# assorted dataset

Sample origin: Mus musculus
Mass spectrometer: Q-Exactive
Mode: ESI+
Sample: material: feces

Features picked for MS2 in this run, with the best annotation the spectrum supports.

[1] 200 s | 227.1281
DOMINANT (above 60% of base peak) | 135.1174 [C10H15+ (C2H4O4 lost)],163.1120 [C11H15O+ (CH2O2 + H2O lost)],227.1282 [C12H19O4+ precursor]
MAJOR (25-60%) | 81.0702 [C6H9+ (C6H10O4 lost)],93.0701 [C7H9+ (C5H10O4 lost)],95.0857 [C7H11+ (C5H8O4 lost)],107.0858 [C8H11+ (C4H8O4 lost)],121.1016,145.1017 [C11H13+ (CH6O4 lost)],147.1173,181.1228 [C11H17O2+ (CH2O2 lost)]
MINOR (5-25%) | 109.1015 [C8H13+ (C4H6O4 lost)],119.0860 [C9H11+ (C3H8O4 lost)],167.1070
What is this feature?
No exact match. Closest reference: Dodecanedioic acid, O=C(O)CCCCCCCCCCC(=O)O ([M+H]+ 231.1591), shifted by -4.0313 (-H4). So [M+H]+ of C12H18O4. The scaffold is a hypothesis.

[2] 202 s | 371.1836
DOMINANT (above 60% of base peak) | 267.1748 [C19H23O+ (CH5NaO4 lost)],353.1733 [C20H26NaO4+ (H2O lost)]
MAJOR (25-60%) | 81.0702 [C6H9+],95.0857 [C7H11+],107.0858 [C8H11+],109.1015 [C8H13+],121.1016,211.1125 [C15H15O+ (C5H13NaO4 lost)],285.1855 [C19H25O2+ (CH3NaO3 lost)],319.2273,331.1910 [C20H27O4+ (HNaO lost)],371.1836 [C20H28NaO5+ precursor]
MINOR (5-25%) | 93.0701 [C7H9+],133.1017
Best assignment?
C20H28NaO5+; most likely C20H28O5 as [M+Na]+. No structure assigned. Confidence 0.94.

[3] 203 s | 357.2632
DOMINANT (above 60% of base peak) | 81.0702 [C6H9+],95.0857 [C7H11+],109.1016 [C8H13+]
MAJOR (25-60%) | 69.0703 [C5H9+],93.0701 [C7H9+],107.0858 [C8H11+],109.0652 [C7H9O+],119.0860 [C9H11+],121.1016,123.1173 [C9H15+],133.1018,135.1174 [C10H15+],147.1173 [C11H15+],275.2010 [C18H27O2+ (C2H10O3 lost)]
What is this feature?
C20H37O5+; most likely C20H36O5 as [M+H]+. No structure assigned. Confidence 0.81.
